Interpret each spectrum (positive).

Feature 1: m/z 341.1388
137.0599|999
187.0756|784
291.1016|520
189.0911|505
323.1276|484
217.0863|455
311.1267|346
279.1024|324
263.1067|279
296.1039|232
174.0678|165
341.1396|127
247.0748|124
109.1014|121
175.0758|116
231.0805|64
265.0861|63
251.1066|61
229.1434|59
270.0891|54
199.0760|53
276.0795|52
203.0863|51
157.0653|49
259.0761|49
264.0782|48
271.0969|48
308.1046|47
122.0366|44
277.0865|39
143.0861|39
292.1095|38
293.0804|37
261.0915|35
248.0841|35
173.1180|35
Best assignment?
Ion formula C20H21O5+; adduct and structure open. tR 3.3 min.
Peak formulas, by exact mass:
- 109.1014 C8H13+
- 137.0599 C8H9O2+
- 157.0653 C11H9O+
- 174.0678 C11H10O2+•
- 175.0758 C11H11O2+
- 187.0756 C12H11O2+
- 189.0911 C12H13O2+
- 199.0760 C13H11O2+
- 203.0863 C16H11+
- 217.0863 C13H13O3+
- 231.0805 C17H11O+
- 247.0748 C17H11O2+ loss of C3H10O3
- 251.1066 C17H15O2+ loss of C3H6O3
- 259.0761 C18H11O2+ loss of C2H10O3
- 263.1067 C18H15O2+ loss of C2H6O3
- 265.0861 C17H13O3+ loss of C3H8O2
- 271.0969 C16H15O4+ loss of C4H6O
- 279.1024 C18H15O3+ loss of C2H6O2
- 291.1016 C19H15O3+ loss of CH6O2
- 296.1039 C18H16O4+•
- 311.1267 C19H19O4+ loss of CH2O
- 323.1276 C20H19O4+ loss of H2O
- 341.1396 C20H21O5+ precursor

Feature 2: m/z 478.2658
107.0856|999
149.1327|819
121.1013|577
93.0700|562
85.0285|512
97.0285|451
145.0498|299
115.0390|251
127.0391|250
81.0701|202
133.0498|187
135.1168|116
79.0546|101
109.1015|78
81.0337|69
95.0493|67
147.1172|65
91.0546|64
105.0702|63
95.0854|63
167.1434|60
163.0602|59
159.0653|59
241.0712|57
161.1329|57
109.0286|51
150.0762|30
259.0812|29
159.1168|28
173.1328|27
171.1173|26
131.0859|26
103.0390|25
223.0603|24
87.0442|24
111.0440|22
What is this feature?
Level 3: related to the [M+NH4]+ ion of a known compound, CC1(C)C2CC=C(COC3OC(COC4OCC(O)(CO)C4O)C(O)C(O)C3O)C1C2, with +CH2 (+14.0157 Da). Formula C22H36O10, [M+NH4]+. Treat the relationship as a lead only. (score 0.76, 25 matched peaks). tR 3.3 min.
Peak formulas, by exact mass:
- 79.0546 C6H7+
- 81.0337 C5H5O+
- 81.0701 C6H9+
- 85.0285 C4H5O2+
- 87.0442 C4H7O2+
- 91.0546 C7H7+
- 93.0700 C7H9+
- 95.0493 C6H7O+
- 95.0854 C7H11+
- 97.0285 C5H5O2+
- 103.0390 C4H7O3+
- 105.0702 C8H9+
- 107.0856 C8H11+
- 109.0286 C6H5O2+
- 109.1015 C8H13+
- 111.0440 C6H7O2+
- 115.0390 C5H7O3+
- 121.1013 C9H13+
- 127.0391 C6H7O3+
- 133.0498 C5H9O4+
- 135.1168 C10H15+
- 145.0498 C6H9O4+
- 147.1172 C11H15+
- 149.1327 C11H17+
- 150.0762 C5H12NO4+
- 159.0653 C7H11O4+
- 159.1168 C12H15+
- 161.1329 C12H17+
- 163.0602 C6H11O5+
- 173.1328 C13H17+

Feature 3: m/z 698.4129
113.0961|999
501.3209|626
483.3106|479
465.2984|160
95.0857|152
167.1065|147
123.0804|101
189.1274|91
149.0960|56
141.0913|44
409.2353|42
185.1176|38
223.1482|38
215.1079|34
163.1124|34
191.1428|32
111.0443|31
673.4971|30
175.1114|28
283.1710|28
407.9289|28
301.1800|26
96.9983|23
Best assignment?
Ion C36H60NO12+, likely [M+NH4]+ of C36H56O12; structure open. Class: Steroids and steroid derivatives. tR 3.2 min.
Peak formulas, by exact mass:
- 95.0857 C7H11+
- 113.0961 C7H13O+
- 123.0804 C8H11O+
- 141.0913 C8H13O2+
- 149.0960 C10H13O+
- 167.1065 C10H15O2+
- 189.1274 C13H17O+
- 501.3209 C30H45O6+
Chance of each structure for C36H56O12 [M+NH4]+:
- 0.13 CC(C)(O)CCC(=O)C(C)(O)C1C(O)CC2(C)C3CC=C4C(CC(OC5OC(CO)C(O)C(O)C5O)C(=O)C4(C)C)C3(C)C(=O)CC12C
- 0.87 other

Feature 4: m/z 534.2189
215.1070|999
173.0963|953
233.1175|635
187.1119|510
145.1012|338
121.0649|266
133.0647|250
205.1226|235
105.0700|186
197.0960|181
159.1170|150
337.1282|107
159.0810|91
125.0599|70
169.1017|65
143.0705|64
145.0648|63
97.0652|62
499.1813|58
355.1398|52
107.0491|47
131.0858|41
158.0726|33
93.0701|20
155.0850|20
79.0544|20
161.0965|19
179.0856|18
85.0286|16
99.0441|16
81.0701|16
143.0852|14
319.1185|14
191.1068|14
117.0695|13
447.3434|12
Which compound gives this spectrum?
Ion C23H36NO13+, likely [M+NH4]+ of C23H32O13; structure open. tR 2.9 min.
Peak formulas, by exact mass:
- 97.0652 C6H9O+
- 105.0700 C8H9+
- 107.0491 C7H7O+
- 121.0649 C8H9O+
- 125.0599 C7H9O2+
- 131.0858 C10H11+
- 133.0647 C9H9O+
- 143.0705 C7H11O3+
- 145.0648 C10H9O+
- 145.1012 C11H13+
- 159.0810 C11H11O+
- 159.1170 C12H15+
- 169.1017 C13H13+
- 173.0963 C12H13O+
- 187.1119 C13H15O+
- 197.0960 C14H13O+
- 205.1226 C13H17O2+
- 215.1070 C14H15O2+
- 233.1175 C14H17O3+
- 337.1282 C17H21O7+
- 355.1398 C17H23O8+
- 499.1813 C23H31O12+ loss of H2O + NH3

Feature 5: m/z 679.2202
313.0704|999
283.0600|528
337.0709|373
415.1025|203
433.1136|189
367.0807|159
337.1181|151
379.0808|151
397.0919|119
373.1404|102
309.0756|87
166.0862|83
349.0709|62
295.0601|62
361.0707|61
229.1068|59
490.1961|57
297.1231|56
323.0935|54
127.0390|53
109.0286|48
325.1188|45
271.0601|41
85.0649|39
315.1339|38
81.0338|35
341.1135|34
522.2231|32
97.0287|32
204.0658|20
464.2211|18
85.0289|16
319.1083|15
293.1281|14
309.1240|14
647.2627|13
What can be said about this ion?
Ion formula C32H39O16+; adduct and structure open. tR 2.9 min.
Peak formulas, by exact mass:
- 109.0286 C6H5O2+
- 127.0390 C6H7O3+
- 229.1068 C11H17O5+
- 271.0601 C15H11O5+
- 283.0600 C16H11O5+
- 295.0601 C17H11O5+
- 309.0756 C18H13O5+
- 313.0704 C17H13O6+
- 337.0709 C19H13O6+
- 349.0709 C20H13O6+
- 361.0707 C21H13O6+
- 367.0807 C20H15O7+
- 379.0808 C21H15O7+
- 397.0919 C21H17O8+
- 415.1025 C21H19O9+
- 433.1136 C21H21O10+

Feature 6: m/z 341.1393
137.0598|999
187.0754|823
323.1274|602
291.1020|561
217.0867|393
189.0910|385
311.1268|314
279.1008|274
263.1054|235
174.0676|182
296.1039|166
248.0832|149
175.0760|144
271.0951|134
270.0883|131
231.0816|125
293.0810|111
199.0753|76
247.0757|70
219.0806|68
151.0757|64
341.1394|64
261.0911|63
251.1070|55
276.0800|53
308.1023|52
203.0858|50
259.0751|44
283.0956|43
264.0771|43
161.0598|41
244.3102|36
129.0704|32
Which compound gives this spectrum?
Ion formula C20H21O5+; adduct and structure open. tR 2.8 min.
Peak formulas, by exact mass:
- 137.0598 C8H9O2+
- 151.0757 C9H11O2+
- 161.0598 C10H9O2+
- 174.0676 C11H10O2+•
- 175.0760 C11H11O2+
- 187.0754 C12H11O2+
- 189.0910 C12H13O2+
- 199.0753 C13H11O2+
- 203.0858 C16H11+
- 217.0867 C13H13O3+
- 219.0806 C16H11O+
- 231.0816 C17H11O+
- 247.0757 C17H11O2+ loss of C3H10O3
- 248.0832 C17H12O2+•
- 251.1070 C17H15O2+ loss of C3H6O3
- 259.0751 C18H11O2+ loss of C2H10O3
- 261.0911 C18H13O2+ loss of C2H8O3
- 263.1054 C18H15O2+ loss of C2H6O3
- 270.0883 C16H14O4+•
- 271.0951 C16H15O4+ loss of C4H6O
- 279.1008 C18H15O3+ loss of C2H6O2
- 283.0956 C17H15O4+ loss of C3H6O
- 291.1020 C19H15O3+ loss of CH6O2
- 293.0810 C18H13O4+ loss of C2H8O
- 296.1039 C18H16O4+•
- 311.1268 C19H19O4+ loss of CH2O
- 323.1274 C20H19O4+ loss of H2O
- 341.1394 C20H21O5+ precursor

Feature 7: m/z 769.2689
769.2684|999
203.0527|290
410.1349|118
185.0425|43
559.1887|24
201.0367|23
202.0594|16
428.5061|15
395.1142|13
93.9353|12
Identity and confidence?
Ion C37H46NaO16+, likely [M+Na]+ of C37H46O16; structure open. Class: Lignan glycosides. tR 3.0 min.
Peak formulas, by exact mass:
- 185.0425 C6H10NaO5+
- 201.0367 C6H10NaO6+
- 203.0527 C6H12NaO6+
- 769.2684 C37H46NaO16+ precursor

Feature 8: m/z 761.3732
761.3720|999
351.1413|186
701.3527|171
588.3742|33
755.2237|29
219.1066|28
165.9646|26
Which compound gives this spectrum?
Ion C38H58NaO14+, likely [M+Na]+ of C38H58O14; structure open. Class: Steroids and steroid derivatives. tR 3.2 min.
Peak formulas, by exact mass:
- 351.1413 C16H24NaO7+
- 761.3720 C38H58NaO14+ precursor

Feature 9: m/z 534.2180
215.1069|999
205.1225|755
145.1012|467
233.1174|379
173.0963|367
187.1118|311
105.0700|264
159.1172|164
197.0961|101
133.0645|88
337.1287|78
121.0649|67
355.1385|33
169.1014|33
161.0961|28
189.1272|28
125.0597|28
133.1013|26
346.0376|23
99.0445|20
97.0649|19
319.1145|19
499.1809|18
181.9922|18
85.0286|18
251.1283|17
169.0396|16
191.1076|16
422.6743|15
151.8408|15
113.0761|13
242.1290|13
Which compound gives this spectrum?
Ion C23H36NO13+, likely [M+NH4]+ of C23H32O13; structure open. tR 3.0 min.
Peak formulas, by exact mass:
- 105.0700 C8H9+
- 121.0649 C8H9O+
- 133.0645 C9H9O+
- 145.1012 C11H13+
- 159.1172 C12H15+
- 173.0963 C12H13O+
- 187.1118 C13H15O+
- 197.0961 C14H13O+
- 205.1225 C13H17O2+
- 215.1069 C14H15O2+
- 233.1174 C14H17O3+
- 337.1287 C17H21O7+

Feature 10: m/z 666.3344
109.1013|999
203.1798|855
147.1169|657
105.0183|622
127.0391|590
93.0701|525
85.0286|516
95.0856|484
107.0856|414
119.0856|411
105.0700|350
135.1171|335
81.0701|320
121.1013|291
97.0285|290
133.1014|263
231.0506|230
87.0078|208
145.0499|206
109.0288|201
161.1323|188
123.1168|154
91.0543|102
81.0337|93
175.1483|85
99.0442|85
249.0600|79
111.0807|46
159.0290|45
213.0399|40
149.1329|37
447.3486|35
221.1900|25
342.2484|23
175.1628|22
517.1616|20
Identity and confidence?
Ion C30H52NO15+, likely [M+NH4]+ of C30H48O15; structure open. tR 3.3 min.
Peak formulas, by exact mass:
- 81.0337 C5H5O+
- 81.0701 C6H9+
- 85.0286 C4H5O2+
- 87.0078 C3H3O3+
- 91.0543 C7H7+
- 93.0701 C7H9+
- 95.0856 C7H11+
- 97.0285 C5H5O2+
- 99.0442 C5H7O2+
- 105.0183 C3H5O4+
- 105.0700 C8H9+
- 107.0856 C8H11+
- 109.0288 C6H5O2+
- 109.1013 C8H13+
- 111.0807 C7H11O+
- 119.0856 C9H11+
- 121.1013 C9H13+
- 123.1168 C9H15+
- 127.0391 C6H7O3+
- 133.1014 C10H13+
- 135.1171 C10H15+
- 145.0499 C6H9O4+
- 147.1169 C11H15+
- 159.0290 C6H7O5+
- 161.1323 C12H17+
- 175.1483 C13H19+
- 203.1798 C15H23+
- 231.0506 C9H11O7+
- 249.0600 C9H13O8+

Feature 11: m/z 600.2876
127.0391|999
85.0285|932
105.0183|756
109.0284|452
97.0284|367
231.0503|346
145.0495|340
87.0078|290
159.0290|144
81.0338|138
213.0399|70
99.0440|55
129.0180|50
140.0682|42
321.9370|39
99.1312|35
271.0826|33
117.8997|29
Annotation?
Ion C25H46NO15+, likely [M+NH4]+ of C25H42O15; structure open. tR 3.3 min.
Peak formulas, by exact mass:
- 81.0338 C5H5O+
- 85.0285 C4H5O2+
- 87.0078 C3H3O3+
- 97.0284 C5H5O2+
- 99.0440 C5H7O2+
- 105.0183 C3H5O4+
- 109.0284 C6H5O2+
- 127.0391 C6H7O3+
- 129.0180 C5H5O4+
- 145.0495 C6H9O4+
- 159.0290 C6H7O5+
- 213.0399 C9H9O6+
- 231.0503 C9H11O7+

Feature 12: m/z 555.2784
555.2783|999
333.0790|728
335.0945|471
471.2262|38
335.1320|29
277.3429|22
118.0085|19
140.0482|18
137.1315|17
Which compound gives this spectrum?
Ion C26H44NaO11+, likely [M+Na]+ of C26H44O11; structure open. Class: Prenol lipids. tR 3.2 min.
Peak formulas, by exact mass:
- 333.0790 C11H18NaO10+
- 335.0945 C11H20NaO10+
- 555.2783 C26H44NaO11+ precursor

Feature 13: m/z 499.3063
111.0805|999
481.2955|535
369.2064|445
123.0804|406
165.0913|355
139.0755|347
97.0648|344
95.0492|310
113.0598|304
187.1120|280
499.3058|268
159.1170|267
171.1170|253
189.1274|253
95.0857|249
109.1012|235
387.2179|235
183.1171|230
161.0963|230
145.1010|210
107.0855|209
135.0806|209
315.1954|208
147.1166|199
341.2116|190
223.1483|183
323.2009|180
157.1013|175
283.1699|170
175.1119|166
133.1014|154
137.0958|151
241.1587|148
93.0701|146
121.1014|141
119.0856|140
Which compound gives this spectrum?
Ion formula C30H43O6+; adduct and structure open. Class: Steroids and steroid derivatives. Possibly formed in the source. tR 3.2 min.
Peak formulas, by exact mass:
- 93.0701 C7H9+
- 95.0492 C6H7O+
- 95.0857 C7H11+
- 97.0648 C6H9O+
- 107.0855 C8H11+
- 109.1012 C8H13+
- 111.0805 C7H11O+
- 113.0598 C6H9O2+
- 119.0856 C9H11+
- 121.1014 C9H13+
- 123.0804 C8H11O+
- 133.1014 C10H13+
- 135.0806 C9H11O+
- 137.0958 C9H13O+
- 139.0755 C8H11O2+
- 145.1010 C11H13+
- 147.1166 C11H15+
- 157.1013 C12H13+
- 159.1170 C12H15+
- 161.0963 C11H13O+
- 165.0913 C10H13O2+
- 171.1170 C13H15+
- 175.1119 C12H15O+
- 183.1171 C14H15+
- 187.1120 C13H15O+
- 189.1274 C13H17O+
- 223.1483 C17H19+
- 241.1587 C17H21O+
- 283.1699 C19H23O2+
- 315.1954 C20H27O3+
- 323.2009 C22H27O2+
- 341.2116 C22H29O3+
- 369.2064 C23H29O4+
- 387.2179 C23H31O5+
- 481.2955 C30H41O5+ loss of H2O
- 499.3058 C30H43O6+ precursor

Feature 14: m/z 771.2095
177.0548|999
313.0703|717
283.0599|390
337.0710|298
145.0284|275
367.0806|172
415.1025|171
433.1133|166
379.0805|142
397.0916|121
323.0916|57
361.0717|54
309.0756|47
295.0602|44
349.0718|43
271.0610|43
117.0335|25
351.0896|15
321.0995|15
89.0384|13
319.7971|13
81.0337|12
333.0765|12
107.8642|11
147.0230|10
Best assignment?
Ion formula C37H39O18+; adduct and structure open. Class: Flavonoids. tR 2.8 min.
Peak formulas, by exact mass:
- 145.0284 C9H5O2+
- 177.0548 C10H9O3+
- 271.0610 C15H11O5+
- 283.0599 C16H11O5+
- 295.0602 C17H11O5+
- 309.0756 C18H13O5+
- 313.0703 C17H13O6+
- 323.0916 C19H15O5+
- 337.0710 C19H13O6+
- 349.0718 C20H13O6+
- 361.0717 C21H13O6+
- 367.0806 C20H15O7+
- 379.0805 C21H15O7+
- 397.0916 C21H17O8+
- 415.1025 C21H19O9+
- 433.1133 C21H21O10+

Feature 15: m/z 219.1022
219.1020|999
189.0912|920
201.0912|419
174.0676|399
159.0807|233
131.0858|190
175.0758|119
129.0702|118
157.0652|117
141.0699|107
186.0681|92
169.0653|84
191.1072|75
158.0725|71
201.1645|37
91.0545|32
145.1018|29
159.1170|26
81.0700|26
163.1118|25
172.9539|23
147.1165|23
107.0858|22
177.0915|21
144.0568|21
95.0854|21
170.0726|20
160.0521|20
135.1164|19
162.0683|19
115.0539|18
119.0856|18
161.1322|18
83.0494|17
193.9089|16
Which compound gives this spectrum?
Ion formula C13H15O3+; adduct and structure open. tR 3.0 min.
Peak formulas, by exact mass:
- 129.0702 C10H9+ loss of C3H6O3
- 131.0858 C10H11+ loss of C3H4O3
- 141.0699 C11H9+ loss of C2H6O3
- 157.0652 C11H9O+ loss of C2H6O2
- 159.0807 C11H11O+ loss of C2H4O2
- 169.0653 C12H9O+ loss of CH6O2
- 174.0676 C11H10O2+•
- 175.0758 C11H11O2+ loss of C2H4O
- 186.0681 C12H10O2+•
- 189.0912 C12H13O2+ loss of CH2O
- 191.1072 C12H15O2+ loss of CO
- 201.0912 C13H13O2+ loss of H2O
- 219.1020 C13H15O3+ precursor

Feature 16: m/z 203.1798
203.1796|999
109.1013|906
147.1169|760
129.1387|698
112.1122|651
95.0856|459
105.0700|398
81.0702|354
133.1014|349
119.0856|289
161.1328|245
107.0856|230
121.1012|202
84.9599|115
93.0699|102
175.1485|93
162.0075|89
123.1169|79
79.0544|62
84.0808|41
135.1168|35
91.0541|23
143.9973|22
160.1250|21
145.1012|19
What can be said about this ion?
Ion formula C15H23+; adduct and structure open. tR 3.3 min.
Peak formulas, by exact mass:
- 79.0544 C6H7+
- 81.0702 C6H9+
- 93.0699 C7H9+
- 95.0856 C7H11+
- 105.0700 C8H9+ loss of C7H14
- 107.0856 C8H11+ loss of C7H12
- 109.1013 C8H13+ loss of C7H10
- 119.0856 C9H11+ loss of C6H12
- 121.1012 C9H13+ loss of C6H10
- 123.1169 C9H15+ loss of C6H8
- 133.1014 C10H13+ loss of C5H10
- 147.1169 C11H15+ loss of C4H8
- 161.1328 C12H17+ loss of C3H6
- 175.1485 C13H19+ loss of C2H4
- 203.1796 C15H23+ precursor

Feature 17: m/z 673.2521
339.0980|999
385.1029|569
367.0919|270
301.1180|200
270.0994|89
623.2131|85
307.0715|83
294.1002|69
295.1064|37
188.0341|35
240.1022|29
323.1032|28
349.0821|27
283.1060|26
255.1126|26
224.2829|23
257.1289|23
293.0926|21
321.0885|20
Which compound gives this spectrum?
Ion C35H37N4O10+, likely [M+H]+ of C35H36N4O10; structure open. Class: Tetrapyrroles and derivatives. tR 3.3 min.
Peak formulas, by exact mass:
- 301.1180 C16H17N2O4+
- 307.0715 C17H11N2O4+
- 339.0980 C18H15N2O5+
- 367.0919 C19H15N2O6+
- 385.1029 C19H17N2O7+
- 623.2131 C34H31N4O8+ loss of CH6O2

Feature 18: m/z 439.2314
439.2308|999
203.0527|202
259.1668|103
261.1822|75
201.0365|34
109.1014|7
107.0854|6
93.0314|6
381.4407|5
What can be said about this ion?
Ion C21H36NaO8+, likely [M+Na]+ of C21H36O8; structure open. Class: Prenol lipids. tR 2.9 min.
Peak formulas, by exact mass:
- 201.0365 C6H10NaO6+
- 203.0527 C6H12NaO6+
- 259.1668 C15H24NaO2+
- 261.1822 C15H26NaO2+
- 439.2308 C21H36NaO8+ precursor

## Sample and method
Species: Cucumis melo
Mass spectrometer: Q Exactive
Study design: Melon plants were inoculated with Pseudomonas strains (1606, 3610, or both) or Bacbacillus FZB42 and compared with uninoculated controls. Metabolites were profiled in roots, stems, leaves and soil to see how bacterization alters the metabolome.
Treatment: uninoculated control
Material: stem 5
Dataset: bacterized plants
